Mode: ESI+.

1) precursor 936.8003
91.0540(11) C7H7+,
93.0696(8) C7H9+,
95.0853(23) C7H11+,
97.1010(10) C7H13+,
105.0697(7) C8H9+,
107.0855(8) C8H11+,
109.1011(17) C8H13+,
117.0698(7) C9H9+,
119.0855(9) C9H11+,
121.1011(13) C9H13+,
123.1168(8) C9H15+,
131.0856(12) C10H11+,
133.1012(7) C10H13+,
135.1170(11) C10H15+,
145.1012(8) C11H13+,
159.1169(7) C12H15+,
293.2265(7) C22H29+,
591.5350(100) C38H71O4+,
623.5030(8) C41H67O4+,
637.5195(15) C42H69O4+,
649.5195(14) C43H69O4+,
663.5350(7) C44H71O4+
Interpretation: Lipid: TG 57:7 (C60H102O6, [M+NH4]+). Sum composition; the individual chains are not resolved. Retention 70.6 min.

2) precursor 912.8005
91.0540(30) C7H7+,
95.0853(53) C7H11+,
105.0698(26) C8H9+,
109.1011(38) C8H13+,
119.0855(33) C9H11+,
121.1012(28) C9H13+,
123.1169(22) C9H15+,
131.0856(31) C10H11+,
133.1013(29) C10H13+,
135.1169(22) C10H15+,
145.1012(23) C11H13+,
201.1641(23) C15H21+,
203.1797(39) C15H23+,
313.2535(21) C22H33O+,
313.2743(21) C19H37O3+,
327.2897(28) C20H39O3+,
339.2896(24) C21H39O3+,
565.5191(100) C36H69O4+,
591.5353(96) C38H71O4+,
613.5192(21) C40H69O4+,
625.5192(72) C41H69O4+,
639.5348(73) C42H71O4+
Interpretation: Level 3: TG 55:5 | C58H102O6 | [M+NH4]+. Retention 70.8 min.

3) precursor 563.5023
93.0697(4) C7H9+,
95.0853(37) C7H11+,
97.1010(17) C7H13+,
107.0856(4) C8H11+,
109.1012(25) C8H13+,
111.1168(9) C8H15+,
121.1012(15) C9H13+,
123.1169(14) C9H15+,
125.1325(3) C9H17+,
135.1171(16) C10H15+,
137.1326(8) C10H17+,
149.1326(8) C11H17+,
151.1483(6) C11H19+,
163.1483(3) C12H19+,
165.1639(3) C12H21+,
225.2216(5) C15H29O+,
233.2265(6) C17H29+,
239.2371(7) C16H31O+,
247.2422(3) C18H31+,
251.2373(11) C17H31O+,
265.2527(6) C18H33O+,
563.5043(100) C36H67O4+ (precursor)
Interpretation: Ion formula C36H67O4+; adduct and structure open. Retention 70.9 min.

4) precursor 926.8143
91.0540(19) C7H7+,
95.0853(27) C7H11+,
105.0698(16) C8H9+,
109.1011(16) C8H13+,
117.0699(12) C9H9+,
119.0856(23) C9H11+,
121.1013(15) C9H13+,
131.0856(16) C10H11+,
133.1013(21) C10H13+,
135.1170(11) C10H15+,
147.1169(12) C11H15+,
203.1796(40) C15H23+,
265.2529(12) C18H33O+,
269.2265(18) C20H29+,
287.2371(11) C20H31O+,
339.2895(28) C21H39O3+,
341.3051(33) C21H41O3+,
579.5345(22) C37H71O4+,
605.5508(100) C39H73O4+,
625.5191(37) C41H69O4+,
627.5351(21) C41H71O4+,
653.5508(14) C43H73O4+
Interpretation: [M+NH4]+ of TG 56:5, C59H104O6 (rule-based lipid annotation). Retention 71.3 min.

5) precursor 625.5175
91.0539(54) C7H7+,
93.0695(49) C7H9+,
95.0852(97) C7H11+,
97.1009(25) C7H13+,
105.0697(47) C8H9+,
107.0854(33) C8H11+,
109.1010(56) C8H13+,
117.0698(32) C9H9+,
119.0855(62) C9H11+,
121.1011(54) C9H13+,
123.1167(26) C9H15+,
129.0699(16) C10H9+,
131.0854(40) C10H11+,
133.1012(46) C10H13+,
135.1167(40) C10H15+,
145.1010(27) C11H13+,
147.1168(19) C11H15+,
149.1326(19) C11H17+,
159.1167(16) C12H15+,
203.1797(24) C15H23+,
339.2892(100) C21H39O3+,
625.5181(79) C41H69O4+ (precursor)
Interpretation: C41H69O4+; most likely C41H70O5 as [M+H-H2O]+. No structure assigned. Retention 71.4 min.

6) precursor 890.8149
95.0853(13) C7H11+,
97.1009(7) C7H13+,
109.1010(11) C8H13+,
111.1168(4) C8H15+,
121.1011(6) C9H13+,
123.1168(6) C9H15+,
135.1169(7) C10H15+,
137.1324(3),
149.1326(4) C11H17+,
151.1481(3),
239.2368(3),
247.2421(4) C18H31+,
265.2525(15) C18H33O+,
279.2683(5) C19H35O+,
339.2895(3),
563.5030(6) C36H67O4+,
577.5188(36) C37H69O4+,
589.5197(5) C38H69O4+,
591.5348(100) C38H71O4+,
603.5346(31) C39H71O4+,
605.5505(6) C39H73O4+,
617.5504(32) C40H73O4+
Interpretation: Level 3: TG 53:2 | C56H104O6 | [M+NH4]+. Retention 71.5 min.

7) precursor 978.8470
91.0538(10) C7H7+,
93.0696(8) C7H9+,
95.0852(22) C7H11+,
97.1010(10) C7H13+,
109.1010(15) C8H13+,
117.0697(7) C9H9+,
119.0854(9) C9H11+,
121.1012(11) C9H13+,
123.1168(8) C9H15+,
131.0855(13) C10H11+,
133.1016(7) C10H13+,
135.1169(9) C10H15+,
145.1012(8) C11H13+,
159.1169(7) C12H15+,
293.2262(8) C22H29+,
293.2841(7) C20H37O+,
311.2363(9) C22H31O+,
633.5818(100) C41H77O4+,
649.5198(9) C43H69O4+,
651.5339(14) C43H71O4+,
677.5490(14) C45H73O4+,
679.5667(7) C45H75O4+
Interpretation: Lipid: TG 60:7 (C63H108O6, [M+NH4]+). Retention 71.7 min.

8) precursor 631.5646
93.0696(6) C7H9+,
95.0853(36) C7H11+,
97.1009(23) C7H13+,
107.0855(7) C8H11+,
109.1011(27) C8H13+,
111.1167(12) C8H15+,
121.1011(23) C9H13+,
123.1168(14) C9H15+,
125.1325(3) C9H17+,
135.1169(24) C10H15+,
137.1326(6) C10H17+,
149.1325(14) C11H17+,
151.1482(5) C11H19+,
153.1275(2) C10H17O+,
163.1482(6) C12H19+,
165.1638(3) C12H21+,
177.1640(3) C13H21+,
247.2422(8) C18H31+,
265.2526(18) C18H33O+,
275.2734(6) C20H35+,
293.2842(19) C20H37O+,
631.5662(100) C41H75O4+ (precursor)
Interpretation: Ion formula C41H75O4+; adduct and structure open. Retention 71.9 min.

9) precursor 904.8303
95.0852(11) C7H11+,
97.1009(6) C7H13+,
109.1010(9) C8H13+,
111.1167(4),
121.1011(6) C9H13+,
123.1167(5) C9H15+,
135.1168(6) C10H15+,
137.1325(2),
149.1325(4),
151.1479(2),
163.1484(2),
165.1639(2),
247.2420(5) C18H31+,
265.2524(16) C18H33O+,
267.2683(3),
293.2838(3),
339.2892(3),
341.3045(2),
577.5185(18) C37H69O4+,
603.5343(45) C39H71O4+,
605.5504(100) C39H73O4+,
631.5655(15) C41H75O4+
Interpretation: Level 3: TG 54:2 | C57H106O6 | [M+NH4]+. Retention 71.9 min.

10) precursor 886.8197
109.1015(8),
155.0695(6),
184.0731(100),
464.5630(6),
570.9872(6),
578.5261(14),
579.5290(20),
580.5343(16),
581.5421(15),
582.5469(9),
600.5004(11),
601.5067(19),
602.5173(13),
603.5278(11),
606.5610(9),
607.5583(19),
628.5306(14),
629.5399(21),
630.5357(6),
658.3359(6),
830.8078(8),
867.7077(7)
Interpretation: No confident match or formula. Retention 72.1 min.

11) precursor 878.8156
95.0853(16) C7H11+,
97.1009(9) C7H13+,
109.1010(14) C8H13+,
111.1167(5) C8H15+,
121.1011(5) C9H13+,
123.1169(8) C9H15+,
135.1169(6) C10H15+,
137.1325(5) C10H17+,
149.1325(3),
151.1479(3),
239.2371(10) C16H31O+,
247.2424(4) C18H31+,
265.2525(13) C18H33O+,
267.2684(6) C18H35O+,
313.2730(4),
341.3048(4),
549.4874(4),
551.5020(6) C35H67O4+,
577.5190(100) C37H69O4+,
579.5346(90) C37H71O4+,
605.5508(94) C39H73O4+,
607.5665(6) C39H75O4+
Interpretation: triacylglycerol; TG 52:1; C55H104O6; [M+NH4]+. Only the total of carbons and double bonds is known. Retention 72.1 min.

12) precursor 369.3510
95.0853(5) C7H11+,
109.1011(6) C8H13+,
121.1011(3) C9H13+,
123.1168(3) C9H15+,
135.1169(10) C10H15+,
147.1168(14) C11H15+,
149.1325(5) C11H17+,
161.1325(14) C12H17+,
163.1481(3) C12H19+,
175.1480(6) C13H19+,
189.1639(5) C14H21+,
203.1796(4) C15H23+,
215.1794(5) C16H23+,
229.1951(4) C17H25+,
233.2265(4) C17H29+,
243.2107(6) C18H27+,
247.2422(3) C18H31+,
257.2264(4) C19H29+,
259.2422(6) C19H31+,
273.2578(3) C20H33+ (C7H12 lost),
287.2732(4) C21H35+ (C6H10 lost),
369.3517(100) C27H45+ (precursor)
Interpretation: Ion formula C27H45+; adduct and structure open. Retention 72.2 min.

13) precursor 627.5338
91.0538(24) C7H7+,
93.0695(15) C7H9+,
95.0852(42) C7H11+,
97.1009(13) C7H13+,
105.0696(22) C8H9+,
107.0854(10) C8H11+,
109.1010(24) C8H13+,
117.0698(11) C9H9+,
119.0854(27) C9H11+,
121.1010(15) C9H13+,
123.1168(16) C9H15+,
131.0854(13) C10H11+,
133.1011(23) C10H13+,
135.1169(8) C10H15+,
137.1326(7) C10H17+,
147.1169(12) C11H15+,
161.1322(7) C12H17+,
171.1164(7) C13H15+,
203.1793(23) C15H23+,
341.3047(100) C21H41O3+,
395.3152(10) C24H43O4+,
627.5333(61) C41H71O4+ (precursor)
Interpretation: C41H71O4+; most likely C41H72O5 as [M+H-H2O]+. No structure assigned. Retention 72.2 min.

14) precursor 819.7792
95.0852(9) C7H11+,
97.1009(28) C7H13+,
103.0752(3),
109.1012(5) C8H13+,
111.1167(16) C8H15+,
117.0913(1),
121.1006(2),
123.1166(2),
125.1323(5) C9H17+,
135.1172(2),
137.1321(2),
149.1331(2),
184.0733(8),
229.2151(3),
239.2359(5) C16H31O+,
257.2476(100) C16H33O2+,
265.2507(2),
285.2795(3),
297.2784(3),
313.2743(3),
551.5023(8) C35H67O4+,
563.5395(13) C37H71O3+
Interpretation: C53H103O5+; most likely C53H102O5 as [M+H]+. No structure assigned. Class: Glycerolipids. Retention 72.4 min.

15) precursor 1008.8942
91.0540(39) C7H7+,
95.0853(60) C7H11+,
97.1010(23) C7H13+,
105.0698(36) C8H9+,
109.1011(38) C8H13+,
117.0698(27) C9H9+,
119.0856(37) C9H11+,
121.1011(38) C9H13+,
131.0855(38) C10H11+,
133.1011(31) C10H13+,
135.1170(29) C10H15+,
145.1013(28) C11H13+,
159.1168(23) C12H15+,
201.1640(24) C15H21+,
203.1793(36) C15H23+,
313.2524(32) C22H33O+,
339.2894(25) C21H39O3+,
423.3839(25) C27H51O3+,
625.5190(39) C41H69O4+,
661.6136(100) C43H81O4+,
687.6285(82) C45H83O4+,
709.6127(38) C47H81O4+
Interpretation: triacylglycerol; TG 62:6; C65H114O6; [M+NH4]+. Retention 72.5 min.

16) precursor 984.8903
95.0853(29) C7H11+,
97.1010(13) C7H13+,
107.0854(7) C8H11+,
109.1011(21) C8H13+,
111.1167(7) C8H15+,
121.1011(17) C9H13+,
123.1167(12) C9H15+,
133.1013(6) C10H13+,
135.1169(20) C10H15+,
137.1324(6) C10H17+,
149.1326(9) C11H17+,
247.2424(8) C18H31+,
265.2527(19) C18H33O+,
339.2901(7) C21H39O3+,
349.3452(6) C24H45O+,
601.5194(23) C39H69O4+,
603.5344(42) C39H71O4+,
629.5475(7) C41H73O4+,
631.5678(9) C41H75O4+,
657.5820(10) C43H77O4+,
685.6125(100) C45H81O4+,
687.6282(22) C45H83O4+
Interpretation: Level 3: TG 60:4 | C63H114O6 | [M+NH4]+. Retention 72.6 min.

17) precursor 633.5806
93.0696(5) C7H9+,
95.0853(50) C7H11+,
97.1010(27) C7H13+,
107.0855(6) C8H11+,
109.1011(37) C8H13+,
111.1167(15) C8H15+,
121.1011(18) C9H13+,
123.1168(20) C9H15+,
125.1325(4) C9H17+,
135.1169(18) C10H15+,
137.1326(10) C10H17+,
139.1115(2) C9H15O+,
149.1325(10) C11H17+,
151.1481(4) C11H19+,
153.1273(2) C10H17O+,
163.1481(4) C12H19+,
165.1636(3) C12H21+,
247.2421(6) C18H31+,
265.2524(11) C18H33O+,
293.2841(5) C20H37O+,
321.3147(3) C22H41O+,
633.5816(100) C41H77O4+ (precursor)
Interpretation: Ion formula probably C41H77O4+. Retention 72.6 min.

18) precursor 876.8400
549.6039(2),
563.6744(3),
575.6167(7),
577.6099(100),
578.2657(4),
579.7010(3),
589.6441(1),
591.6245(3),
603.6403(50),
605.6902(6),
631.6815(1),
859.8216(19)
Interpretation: Not annotated. Retention 72.7 min.

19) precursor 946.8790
95.0853(31) C7H11+,
97.1010(19) C7H13+,
109.1011(25) C8H13+,
111.1167(11) C8H15+,
121.1012(14) C9H13+,
123.1168(14) C9H15+,
135.1170(16) C10H15+,
265.2527(18) C18H33O+,
563.5042(18) C36H67O4+,
577.5193(27) C37H69O4+,
589.5197(10) C38H69O4+,
591.5348(20) C38H71O4+,
603.5358(12) C39H71O4+,
605.5503(18) C39H73O4+,
617.5510(16) C40H73O4+,
619.5664(15) C40H75O4+,
633.5823(24) C41H77O4+,
645.5825(39) C42H77O4+,
647.5977(100) C42H79O4+,
659.5975(12) C43H79O4+,
661.6156(21) C43H81O4+,
673.6133(41) C44H81O4+
Interpretation: Lipid: TG 57:2 (C60H112O6, [M+NH4]+). Retention 72.9 min.

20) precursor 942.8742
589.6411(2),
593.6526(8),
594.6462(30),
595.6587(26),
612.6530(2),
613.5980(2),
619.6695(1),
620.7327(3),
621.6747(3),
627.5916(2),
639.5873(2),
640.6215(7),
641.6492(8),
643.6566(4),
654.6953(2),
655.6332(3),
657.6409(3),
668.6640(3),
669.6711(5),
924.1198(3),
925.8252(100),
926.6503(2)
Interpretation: No annotation. Retention 72.9 min.

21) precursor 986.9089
95.0853(11) C7H11+,
97.1009(9) C7H13+,
107.0854(3),
109.1010(10) C8H13+,
111.1167(5) C8H15+,
121.1011(8) C9H13+,
123.1167(4) C9H15+,
135.1168(8) C10H15+,
137.1323(3),
149.1322(5) C11H17+,
247.2424(6) C18H31+,
265.2524(17) C18H33O+,
339.2895(4),
349.3466(9) C24H45O+,
577.5182(7) C37H69O4+,
603.5344(49) C39H71O4+,
605.5497(5) C39H73O4+,
631.5657(9) C41H75O4+,
659.5974(11) C43H79O4+,
685.6121(4) C45H81O4+,
687.6280(100) C45H83O4+,
713.6448(6) C47H85O4+
Interpretation: triacylglycerol; TG 60:3; C63H116O6; [M+NH4]+. Retention 73.0 min.

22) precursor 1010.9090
91.0539(26) C7H7+,
95.0852(31) C7H11+,
97.1009(14) C7H13+,
105.0697(19) C8H9+,
109.1010(23) C8H13+,
117.0698(17) C9H9+,
119.0854(26) C9H11+,
121.1010(15) C9H13+,
131.0854(22) C10H11+,
133.1011(21) C10H13+,
145.1012(18) C11H13+,
147.1170(16) C11H15+,
203.1794(42) C15H23+,
269.2261(21) C20H29+,
313.2516(13) C22H33O+,
339.2888(14) C21H39O3+,
425.3988(29) C27H53O3+,
625.5186(31) C41H69O4+,
663.6292(47) C43H83O4+,
689.6436(100) C45H85O4+,
709.6111(16) C47H81O4+,
737.6446(20) C49H85O4+
Interpretation: [M+NH4]+ of TG 62:5, C65H116O6 (rule-based lipid annotation). Retention 73.1 min.

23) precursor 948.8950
95.0853(38) C7H11+,
97.1010(20) C7H13+,
109.1011(26) C8H13+,
111.1168(14) C8H15+,
123.1169(18) C9H15+,
135.1169(12) C10H15+,
239.2367(13) C16H31O+,
265.2526(19) C18H33O+,
563.5033(41) C36H67O4+,
577.5186(63) C37H69O4+,
591.5349(31) C38H71O4+,
605.5502(14) C39H73O4+,
619.5647(11) C40H75O4+,
635.5970(11) C41H79O4+,
647.5976(29) C42H79O4+,
649.6133(100) C42H81O4+,
650.6177(17),
661.6132(22) C43H81O4+,
663.6299(24) C43H83O4+,
675.6280(93) C44H83O4+,
676.6328(15),
689.6432(13) C45H85O4+
Interpretation: Level 3: TG 57:1 | C60H114O6 | [M+NH4]+. Only the total of carbons and double bonds is known. Retention 73.4 min.

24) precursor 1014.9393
95.0852(15) C7H11+,
97.1009(10) C7H13+,
109.1010(12) C8H13+,
111.1166(5) C8H15+,
121.1010(7) C9H13+,
123.1168(7) C9H15+,
135.1169(9) C10H15+,
137.1327(3),
149.1323(5) C11H17+,
247.2418(6) C18H31+,
265.2525(17) C18H33O+,
293.2846(4),
339.2883(4),
349.3470(5) C24H45O+,
377.3779(11) C26H49O+,
603.5343(45) C39H71O4+,
605.5503(8) C39H73O4+,
631.5655(24) C41H75O4+,
659.5967(6) C43H79O4+,
687.6276(24) C45H83O4+,
713.6449(7) C47H85O4+,
715.6593(100) C47H87O4+
Interpretation: Lipid: TG 62:3 (C65H120O6, [M+NH4]+). Retention 73.6 min.

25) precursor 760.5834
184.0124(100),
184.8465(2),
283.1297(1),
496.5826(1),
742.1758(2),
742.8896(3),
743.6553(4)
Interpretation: Ion formula C42H83NO8P+; adduct and structure open. Retention 73.9 min.

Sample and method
Sample origin: Homo sapiens
MS platform: LTQ Orbitrap Velos
Preparation in this study: MPLEx chloroform/methanol extraction; lipid (organic) phase dried and analysed by LC-MS/MS in positive mode on an LTQ Orbitrap Velos.
Sample metadata: time: 12 hours; treatment: MERS-CoV delta4b mutant infection; material: Calu-3 2B4 cells; method: lipidomics, positive mode
Study: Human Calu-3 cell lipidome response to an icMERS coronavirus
